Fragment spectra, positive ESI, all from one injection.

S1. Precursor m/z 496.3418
**major [>25%]** 104.1074 [C5H14NO+]	184.0741 [C5H15NO4P+]	496.3417 [C24H51NO7P+ precursor]
**minor [<25%]** 117.0550 [C5H9O3+]	258.1109	313.2755	478.3310 [C24H49NO6P+ (H2O lost)]
-> lysophosphatidylcholine; LPC 16:0; C24H50NO7P; [M+H]+. tR 469 s.

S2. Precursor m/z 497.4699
**major [>25%]** 240.2330 [C15H30NO+]	284.2595 [C17H34NO2+]	297.2910 [C18H37N2O+]	298.2750 [C18H36NO2+ (C12H25NO lost)]	315.3016 [C18H39N2O2+ (C12H22O lost)]
**minor [<25%]** 116.0709	129.1027 [C6H13N2O+]	130.0867 [C6H12NO2+]	147.1133 [C6H15N2O2+]	253.2648	283.2745	312.2554	329.2805 [C18H37N2O3+ (C12H24 lost)]	479.4612	497.4692 [C30H61N2O3+ precursor]
-> Ion C30H61N2O3+, likely [M+H]+ of C30H60N2O3; structure open. tR 830 s.

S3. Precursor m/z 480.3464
**major [>25%]** 480.3474 [C24H51NO6P+ precursor]
**minor [<25%]** 104.1074 [C5H14NO+]	125.0008 [C2H6O4P+]	181.0268 [C5H10O5P+]	184.0743 [C5H15NO4P+]	240.1006 [C8H19NO5P+]	339.2916 [C21H39O3+ (C3H12NO3P lost)]
-> Ion C24H51NO6P+, likely [M+H]+ of C24H50NO6P; structure open. tR 499 s.

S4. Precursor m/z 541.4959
**major [>25%]** 240.2332 [C15H30NO+]	341.3175 [C20H41N2O2+]	355.2967 [C20H39N2O3+ (C12H26O lost)]	359.3282 [C20H43N2O3+ (C12H22O lost)]
**minor [<25%]** 116.0709	173.1292 [C8H17N2O2+]	174.1136 [C8H16NO3+]	191.1400 [C8H19N2O3+]	253.2663	271.2752 [C16H35N2O+]	328.2859 [C19H38NO3+]	342.3010 [C20H40NO3+ (C12H25NO lost)]	373.3073 [C20H41N2O4+ (C12H24 lost)]	541.4947 [C32H65N2O4+ precursor]
-> Ion C32H65N2O4+, likely [M+H]+ of C32H64N2O4; structure open. tR 825 s.

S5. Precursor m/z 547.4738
**major [>25%]** 95.0859 [C7H11+]	97.1015 [C7H13+]	109.1017 [C8H13+]	121.1017 [C9H13+]	135.1173 [C10H15+]	547.4755 [C35H63O4+ precursor]
**minor [<25%]** 93.0702 [C7H9+]	107.0860 [C8H11+]	111.1174 [C8H15+]	123.1172 [C9H15+]	133.0864	137.1332 [C10H17+]	149.1331 [C11H17+]	165.0920 [C10H13O2+]	191.1805 [C14H23+]	209.1912 [C14H25O+]	219.2120 [C16H27+]	237.2222 [C16H29O+]	248.2106	265.2541 [C18H33O+]	292.2370	404.2378
-> Ion formula C35H63O4+; adduct and structure open. tR 784 s.

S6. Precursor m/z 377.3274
**major [>25%]** 133.0864	195.1233 [C8H19O5+ (C13H26 lost)]
**minor [<25%]** 97.1015 [C7H13+]	99.1172	107.0707 [C4H11O3+]	111.1172	113.1332	151.0970 [C6H15O4+]	177.1128	377.3243 [C21H45O5+ precursor]
-> Ion C21H45O5+, likely [M+H]+ of C21H44O5; structure open. Class: Organooxygen compounds. tR 515 s.
Structure candidates for C21H44O5 [M+H]+, most likely first: 2-[2-[2-(2-tridecoxyethoxy)ethoxy]ethoxy]ethanol, CCCCCCCCCCCCCOCCOCCOCCOCCO 30%; 2-[2-[2-[2-(11-methyldodecoxy)ethoxy]ethoxy]ethoxy]ethanol, CC(C)CCCCCCCCCCOCCOCCOCCOCCO 6%; other 64%

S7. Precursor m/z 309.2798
**major [>25%]** 309.2799 [C20H37O2+ precursor]
**minor [<25%]** 93.0707 [C7H9+]	95.0859 [C7H11+]	97.0656 [C6H9O+]	97.1014 [C7H13+]	99.0449 [C5H7O2+]	107.0857 [C8H11+]	109.1018 [C8H13+]	111.1176 [C8H15+ (C12H22O2 lost)]	121.1020 [C9H13+ (C11H24O2 lost)]	123.0814 [C8H11O+ (C12H26O lost)]	123.1178 [C9H15+ (C11H22O2 lost)]	135.1177 [C10H15+ (C10H22O2 lost)]	139.1126 [C9H15O+ (C11H22O lost)]	247.2437 [C18H31+ (C2H6O2 lost)]
-> Ion formula C20H37O2+; adduct and structure open. tR 667 s.

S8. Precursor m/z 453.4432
**major [>25%]** 240.2333 [C15H30NO+]	254.2489 [C16H32NO+ (C12H25NO lost)]	271.2756 [C16H35N2O+ (C12H22O lost)]
**minor [<25%]** 253.2649 [C16H33N2+]	453.4434 [C28H57N2O2+ precursor]
-> Ion C28H57N2O2+, likely [M+H]+ of C28H56N2O2; structure open. tR 774 s.
Structure candidates for C28H56N2O2 [M+H]+, most likely first: CCCCCCCCCCCC(=O)NCCCN(C)C(=O)CCCCCCCCCCC (in silico) 15%; other 85%

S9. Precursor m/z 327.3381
**major [>25%]** 296.2962 [C19H38NO+ (CH5N lost)]	327.3385 [C20H43N2O+ precursor]
**minor [<25%]** 310.3119 [C20H40NO+ (NH3 lost)]
-> Ion formula C20H43N2O+; adduct and structure open. tR 538 s.

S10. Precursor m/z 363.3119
**major [>25%]** 133.0865	195.1236 [C8H19O5+ (C12H24 lost)]
**minor [<25%]** 97.1015	99.1179	107.0708	111.1178	117.0919	151.0971 [C6H15O4+]	177.1130
-> [M+H]+, C20H42O5, C(O)COCCOCCOCCOCCCCCCCCCCCC, 3,6,9,12-Tetraoxatetracosan-1-ol [level 2] Chain isomers are possible. tR 472 s.

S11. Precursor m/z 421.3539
**major [>25%]** 133.0864
**minor [<25%]** 97.1017 [C7H13+]	99.1179	151.0964 [C6H15O4+]	155.0109	177.1127	195.1240 [C8H19O5+]	237.8542	239.1499 [C10H23O6+ (C13H26 lost)]	254.2139	256.9675	266.2869	267.2874	401.8136
-> Ion C23H49O6+, likely [M+H]+ of C23H48O6; structure open. Class: Organooxygen compounds. tR 507 s.
Structure candidates for C23H48O6 [M+H]+, most likely first: 2-[2-[2-[2-(2-tridecoxyethoxy)ethoxy]ethoxy]ethoxy]ethanol, CCCCCCCCCCCCCOCCOCCOCCOCCOCCO 23%; CC(C)CCCCCCCCCCOCCOCCOCCOCCOCCO 12%; other 65%

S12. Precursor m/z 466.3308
**major [>25%]** 294.3166 [C20H40N+ (C3H9O6P lost)]	312.3271 [C20H42NO+ (C3H7O5P lost)]
**minor [<25%]** 155.0108	268.2650 [C17H34NO+ (C6H15O5P lost)]	392.2933 [C20H43NO4P+ (C3H6O2 lost)]	448.3199 [C23H47NO5P+ (H2O lost)]	466.3297 [C23H49NO6P+ precursor]
-> Ion C23H49NO6P+, likely [M+H]+ of C23H48NO6P; structure open. tR 630 s.

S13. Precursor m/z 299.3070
**major [>25%]** 268.2647 [C17H34NO+ (CH5N lost)]	299.3070 [C18H39N2O+ precursor]
**minor [<25%]** 282.2804 [C18H36NO+ (NH3 lost)]
-> Ion C18H39N2O+, likely [M+H]+ of C18H38N2O; structure open. tR 510 s.
Structure candidates for C18H38N2O [M+H]+, most likely first: N-[3-(methylamino)propyl]tetradecanamide, CCCCCCCCCCCCCC(=O)NCCCNC 44%; other 56%

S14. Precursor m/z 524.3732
**major [>25%]** 104.1074 [C5H14NO+]	184.0741 [C5H15NO4P+]	524.3732 [C26H55NO7P+ precursor]
**minor [<25%]** 117.0551 [C5H9O3+]	258.1109	341.3066	506.3624 [C26H53NO6P+ (H2O lost)]
-> Fragments are those of a lysophosphatidylcholine. Mass fits LPC 18:0, C26H54NO7P, as [M+H]+. tR 563 s.

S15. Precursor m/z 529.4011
**major [>25%]** 104.1075 [C5H14NO+]	184.0743 [C9H12O4+•]	529.4022 [C32H53N2O4+ precursor]
**minor [<25%]** 258.1113	346.3351	511.3912 [C32H51N2O3+ (H2O lost)]
-> Level 4: C32H53N2O4+. tR 479 s.

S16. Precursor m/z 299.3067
**major [>25%]** 268.2646 [C17H34NO+ (CH5N lost)]	299.3068 [C18H39N2O+ precursor]
**minor [<25%]** 282.2801 [C18H36NO+ (NH3 lost)]
-> Ion C18H39N2O+, likely [M+H]+ of C18H38N2O; structure open. tR 555 s.
Structure candidates for C18H38N2O [M+H]+, most likely first: N-[3-(methylamino)propyl]tetradecanamide, CCCCCCCCCCCCCC(=O)NCCCNC 28%; other 72%

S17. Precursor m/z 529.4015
**major [>25%]** 104.1074 [C5H14NO+]	184.0742 [C9H12O4+•]	529.4020 [C32H53N2O4+ precursor]
**minor [<25%]** 258.1112	346.3347	511.3911 [C32H51N2O3+ (H2O lost)]
-> Level 4: C32H53N2O4+. tR 468 s.

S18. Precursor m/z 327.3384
**major [>25%]** 296.2958 [C19H38NO+ (CH5N lost)]	327.3382 [C20H43N2O+ precursor]
**minor [<25%]** 310.3116 [C20H40NO+ (NH3 lost)]
-> Ion formula C20H43N2O+; adduct and structure open. tR 549 s.

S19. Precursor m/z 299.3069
**major [>25%]** 268.2646 [C17H34NO+ (CH5N lost)]	299.3069 [C18H39N2O+ precursor]
**minor [<25%]** 226.2539	282.2804 [C18H36NO+ (NH3 lost)]
-> Ion C18H39N2O+, likely [M+H]+ of C18H38N2O; structure open. tR 500 s.
Structure candidates for C18H38N2O [M+H]+, most likely first: N-[3-(methylamino)propyl]tetradecanamide, CCCCCCCCCCCCCC(=O)NCCCNC 42%; other 58%

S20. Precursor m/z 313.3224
**major [>25%]** 313.3233 [C19H41N2O+ precursor]
**minor [<25%]** 268.2648 [C17H34NO+ (C2H7N lost)]	269.2684	270.2715	283.2838	284.2871
-> Ion C19H41N2O+, likely [M+H]+ of C19H40N2O; structure open. tR 525 s.
Structure candidates for C19H40N2O [M+H]+, most likely first: N-[3-(dimethylamino)propyl]tetradecanamide, CCCCCCCCCCCCCC(=O)NCCCN(C)C 43%; N-[2-(dimethylamino)ethyl]pentadecanamide, CCCCCCCCCCCCCCC(=O)NCCN(C)C 10%; N-[2-(dimethylamino)ethyl]-N-methyltetradecanamide, CCCCCCCCCCCCCC(=O)N(C)CCN(C)C 3%; other 44%

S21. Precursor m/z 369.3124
**major [>25%]** 128.0710 [C6H10NO2+]	159.1133 [C7H15N2O2+]	369.3120 [C21H41N2O3+ precursor]
**minor [<25%]** 116.0707	128.9546	129.1020	308.2961 [C20H38NO+ (CH3NO2 lost)]	326.2698 [C19H36NO3+ (C2H5N lost)]	327.0785
-> Ion formula probably C21H41N2O3+. tR 520 s.

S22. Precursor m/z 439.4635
**major [>25%]** 240.2331 [C15H30NO+ (C13H29N lost)]	257.2597 [C15H33N2O+ (C13H26 lost)]
**minor [<25%]** 239.2489 [C15H31N2+]
-> Ion C28H59N2O+, likely [M+H]+ of C28H58N2O; structure open. tR 755 s.

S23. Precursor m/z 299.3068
**major [>25%]** 268.2647 [C17H34NO+ (CH5N lost)]	299.3069 [C18H39N2O+ precursor]
**minor [<25%]** 282.2804 [C18H36NO+ (NH3 lost)]
-> Ion C18H39N2O+, likely [M+H]+ of C18H38N2O; structure open. tR 542 s.
Structure candidates for C18H38N2O [M+H]+, most likely first: N-[3-(methylamino)propyl]tetradecanamide, CCCCCCCCCCCCCC(=O)NCCCNC 39%; other 61%

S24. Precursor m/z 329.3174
**major [>25%]** 268.2647 [C17H34NO+ (C2H7NO lost)]
**minor [<25%]** 115.0871	329.3193 [C19H41N2O2+ precursor]
-> Ion formula C19H41N2O2+; adduct and structure open. tR 463 s.
Structure candidates for C19H40N2O2 [M+H]+, most likely first: N,N-dimethyl-3-(tetradecanoylamino)propan-1-amine oxide, CCCCCCCCCCCCCC(=O)NCCC[N+](C)(C)[O-] 20%; other 80%

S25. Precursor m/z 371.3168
**major [>25%]** 247.2429	309.2798 [C20H37O2+ (C2H6O2 lost)]
**minor [<25%]** 93.0703	95.0859 [C7H11+]	97.0654 [C6H9O+]	97.1018 [C7H13+]	99.0446 [C5H7O2+]	107.0862 [C8H11+]	109.1014 [C8H13+]	111.1175	121.1016 [C9H13+]	123.1173 [C9H15+]	129.0544	135.1174 [C10H15+]	149.1332 [C11H17+]	151.1489 [C11H19+]	163.1495 [C12H19+]	165.1643	177.1644	265.2542 [C18H33O+ (C4H10O3 lost)]	311.8181	345.7232
-> Ion C22H43O4+, likely [M+H]+ of C22H42O4; structure open. tR 647 s.
Structure candidates for C22H42O4 [M+H]+, most likely first: 2-(2-hydroxyethoxy)ethyl (Z)-octadec-9-enoate, CCCCCCCCC=CCCCCCCCC(=O)OCCOCCO 48%; other 52%

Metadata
Species: Homo sapiens
MS platform: LTQ Orbitrap Velos
Preparation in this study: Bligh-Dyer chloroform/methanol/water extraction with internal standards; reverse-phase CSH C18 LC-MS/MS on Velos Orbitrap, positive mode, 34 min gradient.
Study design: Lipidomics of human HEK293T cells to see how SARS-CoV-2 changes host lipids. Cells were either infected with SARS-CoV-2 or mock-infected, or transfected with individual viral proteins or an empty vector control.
Run details: material: cells; treatment: viral protein NSP5 C145A mutant plasmid; time: 48 h; strain: HEK293T
Data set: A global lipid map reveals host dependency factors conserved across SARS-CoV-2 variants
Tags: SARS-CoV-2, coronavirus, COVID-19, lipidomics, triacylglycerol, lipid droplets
